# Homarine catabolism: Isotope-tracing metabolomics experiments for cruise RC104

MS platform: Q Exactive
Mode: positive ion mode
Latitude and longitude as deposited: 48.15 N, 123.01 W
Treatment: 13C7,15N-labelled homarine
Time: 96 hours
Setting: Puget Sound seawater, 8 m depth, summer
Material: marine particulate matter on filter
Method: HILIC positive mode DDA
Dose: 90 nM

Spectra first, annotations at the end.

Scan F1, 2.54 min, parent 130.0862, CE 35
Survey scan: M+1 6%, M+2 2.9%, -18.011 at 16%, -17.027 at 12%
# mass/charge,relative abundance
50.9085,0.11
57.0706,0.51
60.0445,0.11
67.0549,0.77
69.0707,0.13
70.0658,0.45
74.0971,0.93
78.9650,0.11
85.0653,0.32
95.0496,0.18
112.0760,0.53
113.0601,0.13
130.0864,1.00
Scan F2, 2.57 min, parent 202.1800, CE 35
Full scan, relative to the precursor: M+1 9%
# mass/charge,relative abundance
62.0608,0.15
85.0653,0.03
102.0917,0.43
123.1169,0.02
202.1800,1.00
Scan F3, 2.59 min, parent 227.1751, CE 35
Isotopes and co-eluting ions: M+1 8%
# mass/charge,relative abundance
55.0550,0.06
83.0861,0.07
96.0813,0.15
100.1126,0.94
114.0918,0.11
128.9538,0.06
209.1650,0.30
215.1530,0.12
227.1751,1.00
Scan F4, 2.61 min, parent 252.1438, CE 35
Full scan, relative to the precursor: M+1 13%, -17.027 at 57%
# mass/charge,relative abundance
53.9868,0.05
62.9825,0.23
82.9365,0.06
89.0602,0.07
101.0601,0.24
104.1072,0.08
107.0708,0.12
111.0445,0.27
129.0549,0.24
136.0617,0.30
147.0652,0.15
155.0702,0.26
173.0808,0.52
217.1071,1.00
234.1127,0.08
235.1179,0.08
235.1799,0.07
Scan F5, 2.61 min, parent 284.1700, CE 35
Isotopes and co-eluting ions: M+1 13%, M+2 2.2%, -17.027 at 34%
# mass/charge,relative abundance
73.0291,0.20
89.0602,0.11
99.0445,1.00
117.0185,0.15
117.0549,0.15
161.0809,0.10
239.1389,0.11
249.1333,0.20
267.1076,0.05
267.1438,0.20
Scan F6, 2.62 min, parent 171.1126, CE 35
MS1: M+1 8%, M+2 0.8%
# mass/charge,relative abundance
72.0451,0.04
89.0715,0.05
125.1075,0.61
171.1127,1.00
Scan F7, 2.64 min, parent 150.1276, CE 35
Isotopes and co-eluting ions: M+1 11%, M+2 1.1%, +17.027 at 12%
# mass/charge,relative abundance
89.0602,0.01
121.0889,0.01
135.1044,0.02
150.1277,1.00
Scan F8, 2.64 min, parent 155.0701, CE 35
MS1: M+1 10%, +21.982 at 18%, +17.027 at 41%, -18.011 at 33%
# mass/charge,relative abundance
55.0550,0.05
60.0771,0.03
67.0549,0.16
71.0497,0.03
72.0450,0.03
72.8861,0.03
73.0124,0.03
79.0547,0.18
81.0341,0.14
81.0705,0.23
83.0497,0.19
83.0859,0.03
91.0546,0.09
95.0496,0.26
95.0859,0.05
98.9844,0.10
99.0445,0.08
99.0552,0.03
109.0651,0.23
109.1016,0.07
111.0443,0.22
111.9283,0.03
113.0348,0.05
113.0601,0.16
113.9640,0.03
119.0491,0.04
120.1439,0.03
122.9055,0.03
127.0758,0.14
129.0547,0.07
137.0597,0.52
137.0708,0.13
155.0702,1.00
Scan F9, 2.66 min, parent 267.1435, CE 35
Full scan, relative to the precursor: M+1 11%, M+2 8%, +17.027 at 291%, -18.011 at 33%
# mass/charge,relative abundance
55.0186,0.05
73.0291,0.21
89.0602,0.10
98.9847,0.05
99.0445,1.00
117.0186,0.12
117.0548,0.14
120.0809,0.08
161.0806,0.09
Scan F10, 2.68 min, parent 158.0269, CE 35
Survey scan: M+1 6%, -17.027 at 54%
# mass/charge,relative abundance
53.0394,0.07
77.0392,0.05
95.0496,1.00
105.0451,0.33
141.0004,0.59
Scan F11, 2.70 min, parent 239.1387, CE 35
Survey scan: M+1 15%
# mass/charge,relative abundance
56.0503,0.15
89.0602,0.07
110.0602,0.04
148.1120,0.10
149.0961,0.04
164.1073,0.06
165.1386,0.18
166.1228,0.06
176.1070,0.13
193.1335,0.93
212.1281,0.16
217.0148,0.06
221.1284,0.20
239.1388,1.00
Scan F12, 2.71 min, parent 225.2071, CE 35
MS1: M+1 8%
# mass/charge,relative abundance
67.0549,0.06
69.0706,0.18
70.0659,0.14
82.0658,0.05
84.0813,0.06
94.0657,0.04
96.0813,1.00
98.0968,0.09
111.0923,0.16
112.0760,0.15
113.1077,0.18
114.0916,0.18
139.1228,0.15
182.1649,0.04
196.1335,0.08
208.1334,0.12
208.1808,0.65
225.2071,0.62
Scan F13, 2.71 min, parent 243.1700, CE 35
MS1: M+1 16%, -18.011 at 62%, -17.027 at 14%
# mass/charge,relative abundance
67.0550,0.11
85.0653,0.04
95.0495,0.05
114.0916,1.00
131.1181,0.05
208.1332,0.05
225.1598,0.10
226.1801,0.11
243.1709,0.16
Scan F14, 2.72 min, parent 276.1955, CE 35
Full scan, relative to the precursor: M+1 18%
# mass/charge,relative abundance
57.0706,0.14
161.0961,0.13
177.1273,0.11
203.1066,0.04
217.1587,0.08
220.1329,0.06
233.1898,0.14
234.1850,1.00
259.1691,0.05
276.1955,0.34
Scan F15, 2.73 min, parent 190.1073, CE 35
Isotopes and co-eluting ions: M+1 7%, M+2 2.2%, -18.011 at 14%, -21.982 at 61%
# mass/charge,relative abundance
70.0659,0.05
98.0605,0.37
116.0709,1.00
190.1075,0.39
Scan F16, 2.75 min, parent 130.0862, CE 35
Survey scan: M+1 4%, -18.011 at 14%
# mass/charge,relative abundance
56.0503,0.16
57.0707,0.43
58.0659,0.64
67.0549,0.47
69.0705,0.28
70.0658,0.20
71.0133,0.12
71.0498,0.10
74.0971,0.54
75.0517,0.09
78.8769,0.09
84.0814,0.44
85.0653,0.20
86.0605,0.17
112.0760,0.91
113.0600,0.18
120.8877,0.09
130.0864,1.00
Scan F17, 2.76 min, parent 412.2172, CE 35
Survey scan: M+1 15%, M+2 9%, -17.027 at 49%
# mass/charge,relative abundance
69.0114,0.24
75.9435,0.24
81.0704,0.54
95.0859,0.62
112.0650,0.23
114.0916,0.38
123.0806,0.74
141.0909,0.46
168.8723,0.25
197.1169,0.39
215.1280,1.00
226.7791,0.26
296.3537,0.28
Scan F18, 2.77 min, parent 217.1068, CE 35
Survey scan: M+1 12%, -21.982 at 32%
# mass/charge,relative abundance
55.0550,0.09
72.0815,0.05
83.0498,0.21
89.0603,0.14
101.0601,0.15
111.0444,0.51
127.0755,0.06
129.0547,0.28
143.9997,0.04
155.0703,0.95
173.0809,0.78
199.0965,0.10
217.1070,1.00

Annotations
F1 (130.0862): Composition C6H12NO2+; not identified further.
Peaks: 57.0706 C4H9+ loss of C2H3NO2 | 60.0445 C2H6NO+ loss of C4H6O | 67.0549 C5H7+ loss of CH5NO2 | 69.0707 C5H9+ loss of CH3NO2 | 70.0658 C4H8N+ loss of C2H4O2 | 74.0971 C4H12N+ loss of C2O2 | 85.0653 C5H9O+ loss of CH3NO | 95.0496 C6H7O+ loss of H2O + NH3 | 112.0760 C6H10NO+ loss of H2O | 113.0601 C6H9O2+ loss of NH3 | 130.0864 C6H12NO2+ precursor
F2 (202.1800): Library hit: 4-Hydroxy-1-(2-hydroxyethyl)-2,2,6,6-tetramethylpiperidine; C11H23NO2; [M+H]+; CC1(C)CC(O)CC(C)(C)N1CCO.
Peaks: 62.0608 C2H8NO+ | 85.0653 C5H9O+ | 102.0917 C5H12NO+ | 123.1169 C9H15+ loss of C2H9NO2 | 202.1800 C11H24NO2+ precursor
F3 (227.1751): Composition C12H23N2O2+; not identified further.
Peaks: 55.0550 C4H7+ | 83.0861 C6H11+ | 96.0813 C6H10N+ | 100.1126 C6H14N+ | 114.0918 C6H12NO+ | 209.1650 C12H21N2O+ loss of H2O | 227.1751 C12H23N2O2+ precursor
F4 (252.1438): Composition C10H22NO6+; not identified further.
Peaks: 89.0602 C4H9O2+ | 101.0601 C5H9O2+ | 107.0708 C4H11O3+ | 111.0445 C6H7O2+ | 129.0549 C6H9O3+ | 147.0652 C6H11O4+ | 155.0702 C8H11O3+ loss of C2H11NO3 | 173.0808 C8H13O4+ loss of C2H9NO2 | 217.1071 C10H17O5+ loss of H2O + NH3 | 235.1179 C10H19O6+ loss of NH3
F5 (284.1700): Composition C11H26NO7+; not identified further.
Peaks: 73.0291 C3H5O2+ | 89.0602 C4H9O2+ | 99.0445 C5H7O2+ | 117.0185 C4H5O4+ | 117.0549 C5H9O3+ | 249.1333 C11H21O6+ loss of H2O + NH3 | 267.1438 C11H23O7+ loss of NH3
F6 (171.1126): C8H15N2O2+; most likely C8H14N2O2 as [M+H]+. No structure assigned.
Peaks: 72.0451 C3H6NO+ loss of C5H9NO | 89.0715 C3H9N2O+ loss of C5H6O | 125.1075 C7H13N2+ loss of CH2O2 | 171.1127 C8H15N2O2+ precursor
F7 (150.1276): Composition C10H16N+; not identified further.
Peaks: 121.0889 C8H11N+• | 135.1044 C9H13N+• | 150.1277 C10H16N+ precursor
F8 (155.0701): Composition C8H11O3+; not identified further. May be an in-source fragment. May be an in-source fragment of F4.
Peaks: 55.0550 C4H7+ | 67.0549 C5H7+ loss of C3H4O3 | 71.0497 C4H7O+ loss of C4H4O2 | 79.0547 C6H7+ loss of C2H4O3 | 81.0341 C5H5O+ loss of C3H6O2 | 81.0705 C6H9+ loss of C2H2O3 | 83.0497 C5H7O+ loss of C3H4O2 | 83.0859 C6H11+ loss of C2O3 | 91.0546 C7H7+ loss of CH2O2 + H2O | 95.0496 C6H7O+ loss of C2H4O2 | 99.0445 C5H7O2+ loss of C3H4O | 109.0651 C7H9O+ loss of CH2O2 | 111.0443 C6H7O2+ loss of C2H4O | 113.0601 C6H9O2+ loss of C2H2O | 119.0491 C8H7O+ loss of 2 H2O | 127.0758 C7H11O2+ loss of CO | 129.0547 C6H9O3+ loss of C2H2 | 137.0597 C8H9O2+ loss of H2O | 155.0702 C8H11O3+ precursor
F9 (267.1435): Composition C11H23O7+; not identified further.
Peaks: 55.0186 C3H3O+ | 73.0291 C3H5O2+ | 89.0602 C4H9O2+ | 99.0445 C5H7O2+ | 117.0186 C4H5O4+ | 117.0548 C5H9O3+ | 161.0806 C7H13O4+
F10 (158.0269): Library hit: Benzenesulfonamide; C6H7NO2S; [M+H]+; O=S(=N)(O)c1ccccc1.
Peaks: 53.0394 C4H5+ | 77.0392 C6H5+ phenyl | 95.0496 C6H7O+ loss of HNOS | 141.0004 C6H5O2S+ loss of NH3
F11 (239.1387): Composition C12H19N2O3+; not identified further. Likely class: Carboxylic acids and derivatives.
Chance of each structure for C12H18N2O3 [M+H]+: O=C(O)C1C2CNCC(C2)C2CCCC(=O)N21 0.04 | 2-amino-6-(2-formyl-5-methylpyrrol-1-yl)hexanoic acid, Cc1ccc(C=O)n1CCCCC(N)C(=O)O (in silico) 0.04 | O=C(O)C1CC2(CN1)CC1(CCCC1)NC2=O 0.03 | none of these 0.89
Peaks: 56.0503 C3H6N+ | 110.0602 C6H8NO+ | 148.1120 C10H14N+ loss of C2H5NO3 | 149.0961 C10H13O+ loss of C2H6N2O2 | 164.1073 C10H14NO+ loss of C2H5NO2 | 165.1386 C10H17N2+ loss of C2H2O3 | 166.1228 C10H16NO+ loss of C2H3NO2 | 176.1070 C11H14NO+ loss of CH5NO2 | 193.1335 C11H17N2O+ loss of CH2O2 | 212.1281 C11H18NO3+ loss of HCN | 221.1284 C12H17N2O2+ loss of H2O | 239.1388 C12H19N2O3+ precursor
F12 (225.2071): Composition C12H25N4+; not identified further.
Peaks: 67.0549 C5H7+ | 69.0706 C5H9+ | 70.0659 C4H8N+ | 82.0658 C5H8N+ | 84.0813 C5H10N+ | 94.0657 C6H8N+ | 96.0813 C6H10N+ | 98.0968 C6H12N+ | 111.0923 C6H11N2+ | 113.1077 C6H13N2+ | 139.1228 C8H15N2+ loss of C4H10N2 | 182.1649 C10H20N3+ loss of C2H5N | 208.1808 C12H22N3+ loss of NH3 | 225.2071 C12H25N4+ precursor
F13 (243.1700): C12H23N2O3+; most likely C12H22N2O3 as [M+H]+. No structure assigned. Likely class: Fatty Acyls.
Peaks: 67.0550 C5H7+ | 85.0653 C5H9O+ | 95.0495 C6H7O+ | 114.0916 C6H12NO+ | 131.1181 C6H15N2O+ | 208.1332 C12H18NO2+ loss of H2O + NH3 | 225.1598 C12H21N2O2+ loss of H2O | 243.1709 C12H23N2O3+ precursor
F14 (276.1955): Composition C17H26NO2+; not identified further.
Chance of each structure for C17H25NO2 [M+H]+: CC(C)(C)c1cc(C2CC(=O)N2)cc(C(C)(C)C)c1O (in silico) 0.10 | 3-(3,5-ditert-butyl-2-hydroxyphenyl)prop-2-enamide, CC(C)(C)c1cc(C=CC(N)=O)c(O)c(C(C)(C)C)c1 0.03 | none of these 0.87
Peaks: 57.0706 C4H9+ | 161.0961 C11H13O+ | 177.1273 C12H17O+ loss of C5H9NO | 203.1066 C13H15O2+ loss of C4H11N | 217.1587 C15H21O+ loss of C2H5NO | 220.1329 C13H18NO2+ loss of C4H8 | 233.1898 C16H25O+ loss of HNCO | 234.1850 C15H24NO+ loss of C2H2O | 259.1691 C17H23O2+ loss of NH3 | 276.1955 C17H26NO2+ precursor
F15 (190.1073): Composition C8H16NO4+; not identified further. Likely class: Carboxylic acids and derivatives.
Peaks: 70.0659 C4H8N+ | 98.0605 C5H8NO+ loss of C3H8O3 | 116.0709 C5H10NO2+ loss of C3H6O2 | 190.1075 C8H16NO4+ precursor
F16 (130.0862): Composition C6H12NO2+; not identified further.
Peaks: 56.0503 C3H6N+ loss of C3H6O2 | 57.0707 C4H9+ loss of C2H3NO2 | 58.0659 C3H8N+ loss of C3H4O2 | 67.0549 C5H7+ loss of CH5NO2 | 69.0705 C5H9+ loss of CH3NO2 | 70.0658 C4H8N+ loss of C2H4O2 | 71.0133 C3H3O2+ loss of C3H9N | 71.0498 C4H7O+ loss of C2H5NO | 74.0971 C4H12N+ loss of C2O2 | 84.0814 C5H10N+ loss of CH2O2 | 85.0653 C5H9O+ loss of CH3NO | 86.0605 C4H8NO+ loss of C2H4O | 112.0760 C6H10NO+ loss of H2O | 113.0600 C6H9O2+ loss of NH3 | 130.0864 C6H12NO2+ precursor
F17 (412.2172): Composition C17H34NO10+; not identified further.
Peaks: 81.0704 C6H9+ | 95.0859 C7H11+ | 123.0806 C8H11O+ | 141.0909 C8H13O2+ | 197.1169 C11H17O3+ | 215.1280 C11H19O4+
F18 (217.1068): Composition C10H17O5+; not identified further.
Peaks: 55.0550 C4H7+ | 83.0498 C5H7O+ | 89.0603 C4H9O2+ | 101.0601 C5H9O2+ | 111.0444 C6H7O2+ | 127.0755 C7H11O2+ loss of C3H6O3 | 129.0547 C6H9O3+ loss of C4H8O2 | 155.0703 C8H11O3+ loss of C2H6O2 | 173.0809 C8H13O4+ loss of C2H4O | 199.0965 C10H15O4+ loss of H2O | 217.1070 C10H17O5+ precursor
